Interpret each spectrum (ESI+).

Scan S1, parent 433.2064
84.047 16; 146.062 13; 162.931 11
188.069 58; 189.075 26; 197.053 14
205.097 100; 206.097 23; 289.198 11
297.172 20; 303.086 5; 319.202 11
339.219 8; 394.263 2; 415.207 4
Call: C21H29N4O6+; most likely C21H28N4O6 as [M+H]+. No structure assigned. (p = 0.90). RT 1.3 min.
Peak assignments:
  205.097 C11H13N2O2+
  206.097 C15H12N+
  303.086 C16H15O6+
  319.202 C18H27N2O3+

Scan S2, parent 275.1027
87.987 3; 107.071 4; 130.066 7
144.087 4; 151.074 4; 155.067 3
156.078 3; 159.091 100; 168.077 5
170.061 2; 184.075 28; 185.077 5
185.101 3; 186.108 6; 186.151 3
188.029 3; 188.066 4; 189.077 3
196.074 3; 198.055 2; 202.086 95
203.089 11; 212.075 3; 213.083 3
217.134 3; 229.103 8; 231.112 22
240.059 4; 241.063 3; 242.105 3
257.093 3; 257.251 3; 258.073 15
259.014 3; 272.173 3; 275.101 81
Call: C14H15N2O4+; most likely C14H14N2O4 as [M+H]+. No structure assigned. (p = 0.96). RT 2.4 min.
Peak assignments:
  130.066 C9H8N+
  151.074 C9H11O2+
  159.091 C10H11N2+
  184.075 C12H10NO+
  202.086 C12H12NO2+
  231.112 C13H15N2O2+
  275.101 C14H15N2O4+ (precursor)
Ranked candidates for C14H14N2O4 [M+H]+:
  CC1(C(=O)O)NC(C(=O)O)Cc2c1[nH]c1ccccc21 (0.23)
  O=C(O)CC1NC(C(=O)O)Cc2c1[nH]c1ccccc21 (in silico) (0.10)
  none of these (0.67)

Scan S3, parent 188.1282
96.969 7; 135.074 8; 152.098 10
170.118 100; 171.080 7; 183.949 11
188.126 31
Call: C9H18NO3+; most likely C9H17NO3 as [M+H]+. No structure assigned. (p = 0.95). RT 2.5 min.
Peak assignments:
  170.118 C9H16NO2+
  188.126 C9H18NO3+ (precursor)
Ranked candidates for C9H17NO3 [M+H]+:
  Hyacinthacine A4, CC1CCC2C(O)C(O)C(CO)N12 (0.15)
  8-methyl-2,3,5,6,7,8a-hexahydro-1H-indolizine-1,2,8-triol, CC1(O)CCCN2CC(O)C(O)C21 (0.03)
  none of these (0.82)

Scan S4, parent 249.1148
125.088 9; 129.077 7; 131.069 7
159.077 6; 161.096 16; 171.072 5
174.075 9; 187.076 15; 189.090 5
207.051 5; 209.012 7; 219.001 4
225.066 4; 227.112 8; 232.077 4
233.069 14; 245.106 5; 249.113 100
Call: Unassigned. RT 2.7 min.

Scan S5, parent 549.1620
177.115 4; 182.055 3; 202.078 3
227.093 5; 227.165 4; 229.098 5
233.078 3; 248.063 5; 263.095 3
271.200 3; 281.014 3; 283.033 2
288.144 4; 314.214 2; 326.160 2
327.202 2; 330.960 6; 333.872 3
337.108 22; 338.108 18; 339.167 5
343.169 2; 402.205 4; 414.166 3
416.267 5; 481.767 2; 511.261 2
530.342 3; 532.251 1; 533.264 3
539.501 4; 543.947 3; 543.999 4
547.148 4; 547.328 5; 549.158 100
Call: Not annotated. RT 3.3 min.

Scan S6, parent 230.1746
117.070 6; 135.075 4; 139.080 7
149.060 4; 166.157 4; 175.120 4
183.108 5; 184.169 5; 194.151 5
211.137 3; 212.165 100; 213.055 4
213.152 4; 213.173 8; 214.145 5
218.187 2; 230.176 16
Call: C12H24NO3+; most likely C12H23NO3 as [M+H]+. No structure assigned. (p = 0.92). RT 3.7 min.
Peak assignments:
  117.070 C9H9+
  184.169 C11H22NO+
  212.165 C12H22NO2+
  230.176 C12H24NO3+ (precursor)

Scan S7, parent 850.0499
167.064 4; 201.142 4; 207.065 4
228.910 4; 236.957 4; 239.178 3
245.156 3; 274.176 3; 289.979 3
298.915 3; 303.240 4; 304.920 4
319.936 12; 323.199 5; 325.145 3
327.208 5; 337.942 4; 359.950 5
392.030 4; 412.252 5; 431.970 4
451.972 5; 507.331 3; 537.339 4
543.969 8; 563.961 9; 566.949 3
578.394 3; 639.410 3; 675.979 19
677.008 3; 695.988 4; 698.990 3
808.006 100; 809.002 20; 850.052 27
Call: Not annotated. RT 4.5 min.

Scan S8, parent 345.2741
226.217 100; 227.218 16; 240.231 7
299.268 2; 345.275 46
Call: C18H37N2O4+; most likely C18H36N2O4 as [M+H]+. No structure assigned. (p = 0.84). RT 4.5 min.
Peak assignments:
  226.217 C14H28NO+
  240.231 C15H30NO+
  345.275 C18H37N2O4+ (precursor)
Ranked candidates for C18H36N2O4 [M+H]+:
  CCCCCCCCCCCC(=O)NCCN(CCO)CC(=O)O (0.49)
  CCCCCCCCCCCC(=O)N(CCO)CCNCC(=O)O (0.04)
  none of these (0.47)

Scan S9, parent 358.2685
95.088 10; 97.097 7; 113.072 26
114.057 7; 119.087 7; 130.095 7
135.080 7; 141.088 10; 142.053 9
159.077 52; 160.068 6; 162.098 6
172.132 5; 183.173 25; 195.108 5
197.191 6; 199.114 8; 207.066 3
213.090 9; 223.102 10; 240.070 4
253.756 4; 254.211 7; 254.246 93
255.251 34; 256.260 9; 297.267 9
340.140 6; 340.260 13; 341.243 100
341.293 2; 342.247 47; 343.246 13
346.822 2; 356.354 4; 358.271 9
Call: C18H36N3O4+; most likely C18H35N3O4 as [M+H]+. No structure assigned. Class: Carboxylic acids and derivatives. (p = 0.98). RT 4.9 min.
Peak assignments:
  135.080 C9H11O+
  159.077 C6H11N2O3+
  172.132 C9H18NO2+
  197.191 C13H25O+
  254.211 C15H28NO2+
  254.246 C16H32NO+
  340.260 C18H34N3O3+
  341.243 C18H33N2O4+
  358.271 C18H36N3O4+ (precursor)
Ranked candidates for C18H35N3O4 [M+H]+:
  Citrulline-C12:0, CCCCCCCCCCCC(=O)NC(CCCNC(N)=O)C(=O)O (in silico) (0.11)
  none of these (0.89)

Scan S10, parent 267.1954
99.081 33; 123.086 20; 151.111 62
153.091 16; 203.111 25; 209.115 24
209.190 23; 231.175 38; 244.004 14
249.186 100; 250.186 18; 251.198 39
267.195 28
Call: The ion is C16H27O3+. (p = 0.99). RT 5.5 min.
Peak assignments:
  99.081 C6H11O+
  151.111 C10H15O+
  153.091 C9H13O2+
  209.115 C12H17O3+
  209.190 C14H25O+
  231.175 C16H23O+
  249.186 C16H25O2+
  267.195 C16H27O3+ (precursor)

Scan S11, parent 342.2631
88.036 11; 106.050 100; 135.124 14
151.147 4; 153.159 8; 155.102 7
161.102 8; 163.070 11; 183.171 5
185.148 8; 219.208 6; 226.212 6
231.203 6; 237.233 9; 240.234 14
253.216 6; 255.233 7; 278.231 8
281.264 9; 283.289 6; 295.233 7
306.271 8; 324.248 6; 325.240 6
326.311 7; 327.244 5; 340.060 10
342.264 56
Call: The ion is C19H36NO4+. (p = 0.93). RT 5.6 min.
Peak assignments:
  106.050 C3H8NO3+
  240.234 C15H30NO+
  253.216 C16H29O2+
  255.233 C16H31O2+
  278.231 C14H32NO4+
  342.264 C19H36NO4+ (precursor)

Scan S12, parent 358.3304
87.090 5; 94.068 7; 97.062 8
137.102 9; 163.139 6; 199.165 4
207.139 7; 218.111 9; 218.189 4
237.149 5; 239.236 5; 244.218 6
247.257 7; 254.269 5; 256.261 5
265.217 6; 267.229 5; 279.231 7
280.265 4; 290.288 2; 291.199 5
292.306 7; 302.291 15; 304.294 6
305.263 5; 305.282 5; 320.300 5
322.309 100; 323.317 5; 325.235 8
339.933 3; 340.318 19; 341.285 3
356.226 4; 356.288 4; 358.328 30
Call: The ion is C21H44NO3+. (p = 0.95). RT 5.7 min.
Peak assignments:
  239.236 C16H31O+
  256.261 C16H34NO+
  280.265 C18H34NO+
  305.282 C21H37O+
  322.309 C21H40NO+
  340.318 C21H42NO2+
  358.328 C21H44NO3+ (precursor)

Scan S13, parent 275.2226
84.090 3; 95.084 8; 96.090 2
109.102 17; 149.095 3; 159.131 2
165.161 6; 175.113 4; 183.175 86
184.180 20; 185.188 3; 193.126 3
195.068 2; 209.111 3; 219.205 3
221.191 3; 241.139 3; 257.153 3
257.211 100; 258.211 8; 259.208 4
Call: Lipid MG 12:0 (C15H30O4, [M+H]+); chains and positions are not fixed. (p = 0.90). RT 5.8 min.
Peak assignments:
  95.084 C7H11+
  109.102 C8H13+
  183.175 C12H23O+
  257.211 C15H29O3+

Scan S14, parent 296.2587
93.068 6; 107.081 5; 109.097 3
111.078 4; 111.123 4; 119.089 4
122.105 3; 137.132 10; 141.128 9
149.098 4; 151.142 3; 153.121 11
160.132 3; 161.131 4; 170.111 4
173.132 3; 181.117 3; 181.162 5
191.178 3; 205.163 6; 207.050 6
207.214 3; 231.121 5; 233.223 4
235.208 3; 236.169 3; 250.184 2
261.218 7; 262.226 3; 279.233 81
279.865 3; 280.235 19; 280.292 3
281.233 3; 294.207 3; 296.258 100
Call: The ion is C18H34NO2+. (p = 0.93). RT 5.9 min.
Peak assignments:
  137.132 C10H17+
  141.128 C9H17O+
  160.132 C8H18NO2+
  161.131 C12H17+
  191.178 C14H23+
  279.233 C18H31O2+
  296.258 C18H34NO2+ (precursor)

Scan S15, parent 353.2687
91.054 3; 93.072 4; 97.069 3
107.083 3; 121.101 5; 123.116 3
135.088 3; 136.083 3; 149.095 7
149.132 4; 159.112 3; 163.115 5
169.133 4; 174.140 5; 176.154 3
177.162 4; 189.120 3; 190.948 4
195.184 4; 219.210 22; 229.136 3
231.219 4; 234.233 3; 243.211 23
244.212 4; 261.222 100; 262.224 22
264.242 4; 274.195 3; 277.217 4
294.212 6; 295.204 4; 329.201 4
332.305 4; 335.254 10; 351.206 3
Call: C21H37O4+; most likely C21H36O4 as [M+H]+. No structure assigned. (p = 0.90). RT 6.0 min.
Peak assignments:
  121.101 C9H13+
  149.095 C10H13O+
  149.132 C11H17+
  219.210 C16H27+
  243.211 C18H27+
  261.222 C18H29O+

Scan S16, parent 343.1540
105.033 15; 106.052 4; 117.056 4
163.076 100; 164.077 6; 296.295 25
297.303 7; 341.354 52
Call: Di(propylene glycol) dibenzoate, CC(COCC(C)OC(=O)c1ccccc1)OC(=O)c1ccccc1 or a close isomer (C20H22O5, [M+H]+). (p = 0.90). RT 6.1 min.
Peak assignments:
  105.033 C7H5O+
  163.076 C10H11O2+
Ranked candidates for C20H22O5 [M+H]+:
  Di(propylene glycol) dibenzoate, CC(COCC(C)OC(=O)c1ccccc1)OC(=O)c1ccccc1 (0.43)
  2-(2-benzoyloxypropoxy)propyl benzoate, CC(COC(=O)c1ccccc1)OCC(C)OC(=O)c1ccccc1 (0.17)
  2-(1-benzoyloxypropan-2-yloxy)propyl benzoate, CC(COC(=O)c1ccccc1)OC(C)COC(=O)c1ccccc1 (0.10)
  3-(3-benzoyloxypropoxy)propyl benzoate, O=C(OCCCOCCCOC(=O)c1ccccc1)c1ccccc1 (0.07)
  none of these (0.23)

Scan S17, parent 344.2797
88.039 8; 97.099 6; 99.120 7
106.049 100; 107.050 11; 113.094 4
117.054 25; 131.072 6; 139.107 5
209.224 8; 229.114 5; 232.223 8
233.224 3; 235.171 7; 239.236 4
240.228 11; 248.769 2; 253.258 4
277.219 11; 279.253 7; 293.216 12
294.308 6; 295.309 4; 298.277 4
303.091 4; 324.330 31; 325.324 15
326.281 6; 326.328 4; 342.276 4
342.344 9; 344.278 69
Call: The ion is C19H38NO4+. Class: Carboxylic acids and derivatives. (p = 0.99). RT 6.5 min.
Peak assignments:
  88.039 C3H6NO2+
  106.049 C3H8NO3+
  117.054 C5H9O3+
  239.236 C16H31O+
  344.278 C19H38NO4+ (precursor)

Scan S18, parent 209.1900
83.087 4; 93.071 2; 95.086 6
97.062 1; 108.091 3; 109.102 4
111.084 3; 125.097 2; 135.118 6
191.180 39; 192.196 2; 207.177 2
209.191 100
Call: The ion is C14H25O+. (p = 1.00). RT 6.6 min.
Peak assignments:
  83.087 C6H11+
  93.071 C7H9+
  95.086 C7H11+
  109.102 C8H13+
  125.097 C8H13O+
  135.118 C10H15+
  191.180 C14H23+
  209.191 C14H25O+ (precursor)

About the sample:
Source: Homo sapiens
Acquired on: maXis
Preparation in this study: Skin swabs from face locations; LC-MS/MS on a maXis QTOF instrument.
Time: day 14, 4 hours after use
Material: facial skin swab
Treatment: Colgate facial cleanser
Study: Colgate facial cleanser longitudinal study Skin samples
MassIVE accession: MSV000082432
